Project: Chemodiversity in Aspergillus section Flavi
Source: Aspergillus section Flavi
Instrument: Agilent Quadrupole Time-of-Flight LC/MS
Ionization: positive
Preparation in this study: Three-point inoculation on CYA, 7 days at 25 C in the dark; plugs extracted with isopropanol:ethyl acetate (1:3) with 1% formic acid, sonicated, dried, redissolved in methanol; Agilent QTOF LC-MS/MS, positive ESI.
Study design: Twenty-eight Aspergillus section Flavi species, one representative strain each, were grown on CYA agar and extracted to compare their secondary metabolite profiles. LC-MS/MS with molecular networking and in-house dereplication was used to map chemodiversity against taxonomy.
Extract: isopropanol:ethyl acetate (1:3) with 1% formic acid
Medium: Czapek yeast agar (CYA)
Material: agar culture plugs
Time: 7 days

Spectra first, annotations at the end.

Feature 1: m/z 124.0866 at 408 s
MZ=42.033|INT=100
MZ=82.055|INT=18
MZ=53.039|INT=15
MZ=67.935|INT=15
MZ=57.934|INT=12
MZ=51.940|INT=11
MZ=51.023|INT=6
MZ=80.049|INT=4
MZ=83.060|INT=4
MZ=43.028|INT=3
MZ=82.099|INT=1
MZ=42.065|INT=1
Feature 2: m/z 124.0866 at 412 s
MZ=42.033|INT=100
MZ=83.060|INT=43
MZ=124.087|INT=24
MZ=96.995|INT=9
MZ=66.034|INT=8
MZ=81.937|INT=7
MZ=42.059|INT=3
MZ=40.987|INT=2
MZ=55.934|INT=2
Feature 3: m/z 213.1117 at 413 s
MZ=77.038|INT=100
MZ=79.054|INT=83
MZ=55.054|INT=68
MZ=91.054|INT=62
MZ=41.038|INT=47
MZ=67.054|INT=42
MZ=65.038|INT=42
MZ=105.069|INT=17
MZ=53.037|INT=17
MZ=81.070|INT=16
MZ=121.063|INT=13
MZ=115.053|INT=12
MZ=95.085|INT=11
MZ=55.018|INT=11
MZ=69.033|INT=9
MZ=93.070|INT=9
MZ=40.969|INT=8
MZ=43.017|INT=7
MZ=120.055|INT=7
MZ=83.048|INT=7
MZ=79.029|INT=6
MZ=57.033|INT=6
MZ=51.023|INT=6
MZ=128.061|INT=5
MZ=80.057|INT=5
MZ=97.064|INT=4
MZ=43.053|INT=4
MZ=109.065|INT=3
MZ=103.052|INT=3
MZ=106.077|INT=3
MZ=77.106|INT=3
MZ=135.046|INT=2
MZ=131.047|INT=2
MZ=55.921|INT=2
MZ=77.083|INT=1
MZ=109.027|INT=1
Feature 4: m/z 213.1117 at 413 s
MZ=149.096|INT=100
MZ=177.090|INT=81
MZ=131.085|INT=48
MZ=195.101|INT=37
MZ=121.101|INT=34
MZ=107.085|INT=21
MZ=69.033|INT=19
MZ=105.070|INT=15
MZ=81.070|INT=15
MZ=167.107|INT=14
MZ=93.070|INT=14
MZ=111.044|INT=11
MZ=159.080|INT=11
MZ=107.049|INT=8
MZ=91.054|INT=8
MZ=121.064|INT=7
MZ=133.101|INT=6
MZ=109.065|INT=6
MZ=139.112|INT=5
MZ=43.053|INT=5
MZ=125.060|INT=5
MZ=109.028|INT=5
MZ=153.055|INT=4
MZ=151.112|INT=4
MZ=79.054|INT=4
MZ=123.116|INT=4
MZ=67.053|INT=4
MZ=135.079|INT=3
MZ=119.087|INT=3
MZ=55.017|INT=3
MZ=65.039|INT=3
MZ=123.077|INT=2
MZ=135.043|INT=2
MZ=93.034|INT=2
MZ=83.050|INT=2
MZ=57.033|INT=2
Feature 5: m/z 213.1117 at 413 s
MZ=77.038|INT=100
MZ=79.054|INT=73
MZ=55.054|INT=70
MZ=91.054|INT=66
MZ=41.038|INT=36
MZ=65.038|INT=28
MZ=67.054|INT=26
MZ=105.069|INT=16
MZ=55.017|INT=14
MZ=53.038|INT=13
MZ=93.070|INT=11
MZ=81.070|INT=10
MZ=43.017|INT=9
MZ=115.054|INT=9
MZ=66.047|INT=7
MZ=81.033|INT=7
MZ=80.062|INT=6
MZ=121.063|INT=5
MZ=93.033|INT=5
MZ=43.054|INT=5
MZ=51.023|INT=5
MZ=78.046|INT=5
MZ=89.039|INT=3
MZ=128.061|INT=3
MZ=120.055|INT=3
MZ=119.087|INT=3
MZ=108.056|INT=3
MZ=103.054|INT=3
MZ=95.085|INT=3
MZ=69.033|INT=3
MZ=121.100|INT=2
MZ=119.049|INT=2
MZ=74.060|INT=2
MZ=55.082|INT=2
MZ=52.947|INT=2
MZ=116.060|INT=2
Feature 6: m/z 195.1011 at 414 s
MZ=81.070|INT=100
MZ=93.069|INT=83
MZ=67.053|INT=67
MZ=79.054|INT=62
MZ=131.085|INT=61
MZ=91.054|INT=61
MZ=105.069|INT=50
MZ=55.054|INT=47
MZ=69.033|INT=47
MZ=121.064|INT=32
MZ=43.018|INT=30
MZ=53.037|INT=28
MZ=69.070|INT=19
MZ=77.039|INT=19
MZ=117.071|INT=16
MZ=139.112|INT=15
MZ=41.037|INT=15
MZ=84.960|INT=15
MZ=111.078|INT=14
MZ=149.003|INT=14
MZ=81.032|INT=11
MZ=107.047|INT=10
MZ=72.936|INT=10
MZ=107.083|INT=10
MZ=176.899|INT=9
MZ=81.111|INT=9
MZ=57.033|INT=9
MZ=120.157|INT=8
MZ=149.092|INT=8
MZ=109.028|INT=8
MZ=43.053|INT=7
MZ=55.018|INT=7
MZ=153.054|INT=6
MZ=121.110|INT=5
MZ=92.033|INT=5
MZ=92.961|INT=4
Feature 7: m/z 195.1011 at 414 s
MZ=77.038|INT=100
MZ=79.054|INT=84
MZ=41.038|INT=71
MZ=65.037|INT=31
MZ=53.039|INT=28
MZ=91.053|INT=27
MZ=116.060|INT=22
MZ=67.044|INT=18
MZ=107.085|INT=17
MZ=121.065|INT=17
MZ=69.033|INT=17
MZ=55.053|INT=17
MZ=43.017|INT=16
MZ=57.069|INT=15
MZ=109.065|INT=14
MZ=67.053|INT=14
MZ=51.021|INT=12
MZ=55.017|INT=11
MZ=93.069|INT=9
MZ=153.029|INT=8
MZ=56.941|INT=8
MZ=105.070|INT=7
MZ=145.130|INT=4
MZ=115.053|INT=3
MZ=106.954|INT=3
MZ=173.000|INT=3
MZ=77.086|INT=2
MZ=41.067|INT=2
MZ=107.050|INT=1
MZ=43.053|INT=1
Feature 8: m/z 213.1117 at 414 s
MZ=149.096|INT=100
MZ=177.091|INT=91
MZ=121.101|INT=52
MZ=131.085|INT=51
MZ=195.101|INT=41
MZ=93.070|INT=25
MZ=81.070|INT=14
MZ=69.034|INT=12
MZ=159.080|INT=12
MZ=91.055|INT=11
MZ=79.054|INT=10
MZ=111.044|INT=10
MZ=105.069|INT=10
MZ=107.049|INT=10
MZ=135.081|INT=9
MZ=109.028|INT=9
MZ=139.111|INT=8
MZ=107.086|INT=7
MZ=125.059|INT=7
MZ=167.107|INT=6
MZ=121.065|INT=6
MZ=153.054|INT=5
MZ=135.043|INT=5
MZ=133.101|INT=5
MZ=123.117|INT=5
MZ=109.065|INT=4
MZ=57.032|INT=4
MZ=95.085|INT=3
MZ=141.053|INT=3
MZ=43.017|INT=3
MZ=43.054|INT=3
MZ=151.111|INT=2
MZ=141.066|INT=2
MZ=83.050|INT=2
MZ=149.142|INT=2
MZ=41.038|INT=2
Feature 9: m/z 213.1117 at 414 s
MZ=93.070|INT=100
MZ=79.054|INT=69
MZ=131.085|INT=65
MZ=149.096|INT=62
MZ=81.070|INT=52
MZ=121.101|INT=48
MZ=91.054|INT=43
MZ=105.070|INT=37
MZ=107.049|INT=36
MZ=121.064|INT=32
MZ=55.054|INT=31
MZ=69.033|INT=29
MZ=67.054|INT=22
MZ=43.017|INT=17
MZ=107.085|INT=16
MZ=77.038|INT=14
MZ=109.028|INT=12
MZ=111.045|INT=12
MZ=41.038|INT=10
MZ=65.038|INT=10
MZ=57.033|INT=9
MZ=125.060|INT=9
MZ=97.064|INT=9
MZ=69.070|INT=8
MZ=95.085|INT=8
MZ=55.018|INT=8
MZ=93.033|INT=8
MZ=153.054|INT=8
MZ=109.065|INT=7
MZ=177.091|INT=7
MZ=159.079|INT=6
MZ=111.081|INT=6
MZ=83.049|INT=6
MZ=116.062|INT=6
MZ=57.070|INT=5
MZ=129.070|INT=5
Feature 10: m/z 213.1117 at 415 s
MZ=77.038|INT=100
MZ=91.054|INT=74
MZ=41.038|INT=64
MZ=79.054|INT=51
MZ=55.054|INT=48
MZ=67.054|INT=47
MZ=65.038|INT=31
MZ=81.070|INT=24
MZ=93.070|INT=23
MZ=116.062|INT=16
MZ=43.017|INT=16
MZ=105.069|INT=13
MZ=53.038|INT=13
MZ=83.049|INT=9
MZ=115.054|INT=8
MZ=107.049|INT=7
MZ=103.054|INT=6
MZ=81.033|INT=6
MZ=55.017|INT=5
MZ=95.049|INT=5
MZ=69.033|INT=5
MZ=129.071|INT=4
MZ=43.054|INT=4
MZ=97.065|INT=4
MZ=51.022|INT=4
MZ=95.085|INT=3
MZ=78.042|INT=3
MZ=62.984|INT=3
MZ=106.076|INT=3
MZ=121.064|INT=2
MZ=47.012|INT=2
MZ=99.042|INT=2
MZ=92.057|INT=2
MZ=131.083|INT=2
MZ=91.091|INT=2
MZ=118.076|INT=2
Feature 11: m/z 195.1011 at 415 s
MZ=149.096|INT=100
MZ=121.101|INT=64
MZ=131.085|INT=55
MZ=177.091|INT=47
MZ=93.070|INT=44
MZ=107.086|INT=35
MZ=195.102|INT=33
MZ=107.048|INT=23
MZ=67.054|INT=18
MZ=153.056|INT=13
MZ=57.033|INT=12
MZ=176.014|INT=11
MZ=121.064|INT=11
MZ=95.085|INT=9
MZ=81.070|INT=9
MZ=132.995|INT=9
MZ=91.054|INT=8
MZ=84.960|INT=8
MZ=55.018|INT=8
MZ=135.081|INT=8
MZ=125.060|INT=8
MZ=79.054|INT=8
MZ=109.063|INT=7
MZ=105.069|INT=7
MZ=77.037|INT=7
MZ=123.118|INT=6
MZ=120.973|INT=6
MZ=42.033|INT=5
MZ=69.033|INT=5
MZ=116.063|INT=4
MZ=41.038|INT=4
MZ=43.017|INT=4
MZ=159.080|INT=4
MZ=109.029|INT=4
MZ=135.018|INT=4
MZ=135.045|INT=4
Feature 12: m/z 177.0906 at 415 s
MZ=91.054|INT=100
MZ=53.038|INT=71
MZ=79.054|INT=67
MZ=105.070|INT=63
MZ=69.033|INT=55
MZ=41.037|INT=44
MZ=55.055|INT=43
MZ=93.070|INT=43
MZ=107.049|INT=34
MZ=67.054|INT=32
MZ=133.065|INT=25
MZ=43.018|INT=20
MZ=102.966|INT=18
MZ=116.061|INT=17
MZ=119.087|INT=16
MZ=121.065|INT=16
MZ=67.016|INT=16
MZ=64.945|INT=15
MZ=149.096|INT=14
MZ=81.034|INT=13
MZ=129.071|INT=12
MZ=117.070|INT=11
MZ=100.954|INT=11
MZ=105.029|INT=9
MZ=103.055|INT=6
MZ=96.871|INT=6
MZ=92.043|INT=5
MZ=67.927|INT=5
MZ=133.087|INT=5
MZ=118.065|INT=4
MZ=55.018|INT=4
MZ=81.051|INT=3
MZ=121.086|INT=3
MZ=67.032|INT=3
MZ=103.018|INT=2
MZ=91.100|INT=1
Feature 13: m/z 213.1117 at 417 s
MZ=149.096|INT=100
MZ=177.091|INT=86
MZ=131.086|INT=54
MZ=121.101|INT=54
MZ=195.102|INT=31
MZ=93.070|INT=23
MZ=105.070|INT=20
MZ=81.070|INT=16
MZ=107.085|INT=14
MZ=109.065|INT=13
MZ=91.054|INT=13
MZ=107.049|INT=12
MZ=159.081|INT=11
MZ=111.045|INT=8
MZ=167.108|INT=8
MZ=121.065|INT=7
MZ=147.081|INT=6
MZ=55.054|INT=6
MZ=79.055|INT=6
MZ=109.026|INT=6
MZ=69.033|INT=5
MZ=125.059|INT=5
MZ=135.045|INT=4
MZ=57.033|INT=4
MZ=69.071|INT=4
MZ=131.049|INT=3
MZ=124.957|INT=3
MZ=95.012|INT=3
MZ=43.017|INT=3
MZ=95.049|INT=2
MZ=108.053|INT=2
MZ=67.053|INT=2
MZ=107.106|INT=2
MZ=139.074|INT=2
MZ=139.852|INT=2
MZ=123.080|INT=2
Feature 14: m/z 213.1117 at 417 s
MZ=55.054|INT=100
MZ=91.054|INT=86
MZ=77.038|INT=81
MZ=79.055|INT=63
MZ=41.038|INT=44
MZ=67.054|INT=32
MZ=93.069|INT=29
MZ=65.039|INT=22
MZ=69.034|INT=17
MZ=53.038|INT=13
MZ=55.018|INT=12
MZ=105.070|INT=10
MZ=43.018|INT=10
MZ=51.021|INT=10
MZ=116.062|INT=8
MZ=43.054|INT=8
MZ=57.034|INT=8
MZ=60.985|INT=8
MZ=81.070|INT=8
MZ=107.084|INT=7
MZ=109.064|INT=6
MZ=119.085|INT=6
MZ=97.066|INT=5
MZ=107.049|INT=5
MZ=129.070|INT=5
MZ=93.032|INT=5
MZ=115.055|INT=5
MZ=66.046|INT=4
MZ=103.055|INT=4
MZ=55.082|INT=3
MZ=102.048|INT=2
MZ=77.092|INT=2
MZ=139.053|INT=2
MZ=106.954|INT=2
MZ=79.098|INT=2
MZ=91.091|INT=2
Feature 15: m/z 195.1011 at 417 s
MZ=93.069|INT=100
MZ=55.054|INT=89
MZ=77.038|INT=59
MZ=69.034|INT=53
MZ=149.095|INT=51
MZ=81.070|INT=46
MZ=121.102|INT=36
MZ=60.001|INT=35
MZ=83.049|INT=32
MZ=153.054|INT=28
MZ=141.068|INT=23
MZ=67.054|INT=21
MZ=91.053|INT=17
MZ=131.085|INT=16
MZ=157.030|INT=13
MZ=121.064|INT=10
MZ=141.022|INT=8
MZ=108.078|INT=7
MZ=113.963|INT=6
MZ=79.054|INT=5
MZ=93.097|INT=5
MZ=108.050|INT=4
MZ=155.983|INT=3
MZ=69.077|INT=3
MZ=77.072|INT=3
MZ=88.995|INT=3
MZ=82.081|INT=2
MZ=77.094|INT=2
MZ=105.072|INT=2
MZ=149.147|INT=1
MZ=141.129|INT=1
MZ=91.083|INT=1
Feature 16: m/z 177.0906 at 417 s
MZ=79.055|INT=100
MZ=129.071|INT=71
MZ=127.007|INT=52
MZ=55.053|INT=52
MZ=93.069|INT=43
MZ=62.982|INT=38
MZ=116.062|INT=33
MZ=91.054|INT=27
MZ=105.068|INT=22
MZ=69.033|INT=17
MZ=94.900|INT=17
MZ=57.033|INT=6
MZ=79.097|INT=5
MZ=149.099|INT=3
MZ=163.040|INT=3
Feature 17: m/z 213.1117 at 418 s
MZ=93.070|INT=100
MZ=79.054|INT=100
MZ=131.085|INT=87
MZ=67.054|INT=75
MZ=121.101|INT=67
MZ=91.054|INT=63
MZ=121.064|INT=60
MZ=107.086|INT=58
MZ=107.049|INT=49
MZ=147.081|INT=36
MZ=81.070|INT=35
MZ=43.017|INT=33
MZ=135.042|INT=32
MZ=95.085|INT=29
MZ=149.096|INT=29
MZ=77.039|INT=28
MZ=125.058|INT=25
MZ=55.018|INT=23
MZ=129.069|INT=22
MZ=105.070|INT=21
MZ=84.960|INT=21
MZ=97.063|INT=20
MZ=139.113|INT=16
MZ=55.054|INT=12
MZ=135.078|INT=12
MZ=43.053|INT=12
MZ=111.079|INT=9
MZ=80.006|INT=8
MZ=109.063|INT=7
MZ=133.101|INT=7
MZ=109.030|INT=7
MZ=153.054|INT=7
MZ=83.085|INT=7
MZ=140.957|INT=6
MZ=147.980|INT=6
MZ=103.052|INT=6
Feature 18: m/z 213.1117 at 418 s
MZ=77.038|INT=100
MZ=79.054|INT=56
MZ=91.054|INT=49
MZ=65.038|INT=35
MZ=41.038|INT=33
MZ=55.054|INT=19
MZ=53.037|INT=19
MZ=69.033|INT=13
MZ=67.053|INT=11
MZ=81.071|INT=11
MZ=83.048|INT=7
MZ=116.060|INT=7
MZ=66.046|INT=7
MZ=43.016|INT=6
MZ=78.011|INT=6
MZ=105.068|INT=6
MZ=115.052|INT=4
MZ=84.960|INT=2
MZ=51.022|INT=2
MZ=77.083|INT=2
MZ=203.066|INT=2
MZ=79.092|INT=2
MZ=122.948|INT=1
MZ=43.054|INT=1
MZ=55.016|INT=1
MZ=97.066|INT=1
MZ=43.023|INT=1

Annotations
1 (124.0866): Assigned ions: 80.049 C5H6N+, 53.039 C4H5+, 51.023 C4H3+, 42.033 C2H4N+. C6H10N3+; most likely C6H9N3 as [M+H]+. No structure assigned. (p = 0.93)
2 (124.0866): Ion formula C6H10N3+; adduct and structure open.
3 (213.1117): Assigned ions: 79.054 C6H7+, 77.038 C6H5+. C11H17O4+; most likely C11H16O4 as [M+H]+. No structure assigned. (p = 0.98)
4 (213.1117): Peaks explained: 195.101 C11H15O3+, 177.090 C11H13O2+, 149.096 C10H13O+, 131.085 C10H11+, 121.101 C9H13+, 107.085 C8H11+. C11H17O4+; most likely C11H16O4 as [M+H]+. No structure assigned. (p = 0.78)
5 (213.1117): C11H17O4+; most likely C11H16O4 as [M+H]+. No structure assigned.
6 (195.1011): Ion formula C11H15O3+; adduct and structure open. May be an in-source fragment of 4.
7 (195.1011): Fragment formulas: 79.054 C6H7+, 77.038 C6H5+. Ion formula C11H15O3+; adduct and structure open. (p = 1.00) Possibly an in-source product of 4.
8 (213.1117): C11H17O4+; most likely C11H16O4 as [M+H]+. No structure assigned.
9 (213.1117): Main product ions: 131.085 C10H11+, 93.070 C7H9+, 79.054 C6H7+. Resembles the [M+H]+ spectrum of 3-[4-methyl-1-(2-methylpropanoyl)-3-oxocyclohexyl]butanoic acid (CC(C)C(=O)C1(C(C)CC(=O)O)CCC(C)C(=O)C1, m/z 269.1747); the precursor differs by -C4H8. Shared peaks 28, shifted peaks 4. Ion C11H17O4+, neutral C11H16O4. The scaffold is a hypothesis.
10 (213.1117): Fragment formulas: 91.054 C7H7+, 77.038 C6H5+. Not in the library, but it fragments like Jasmonic acid (CCC=CCC1C(=O)CCC1CC(=O)O) offset by +1.9793 = +O -CH2. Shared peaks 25, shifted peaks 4. So [M+H]+ of C11H16O4. Treat the relationship as a lead only.
11 (195.1011): Ion formula C11H15O3+; adduct and structure open.
12 (177.0906): Ion formula C11H13O2+; adduct and structure open.
13 (213.1117): Peaks explained: 177.091 C11H13O2+, 149.096 C10H13O+, 131.086 C10H11+. C11H17O4+; most likely C11H16O4 as [M+H]+. No structure assigned. (p = 0.79)
14 (213.1117): C11H17O4+; most likely C11H16O4 as [M+H]+. No structure assigned.
15 (195.1011): Ion formula C11H15O3+; adduct and structure open.
16 (177.0906): Peaks explained: 93.069 C7H9+, 91.054 C7H7+, 79.055 C6H7+, 69.033 C4H5O+, 57.033 C3H5O+, 55.053 C4H7+. Ion formula C11H13O2+; adduct and structure open. (p = 0.97)
17 (213.1117): C11H17O4+; most likely C11H16O4 as [M+H]+. No structure assigned. (p = 0.93)
18 (213.1117): C11H17O4+; most likely C11H16O4 as [M+H]+. No structure assigned.
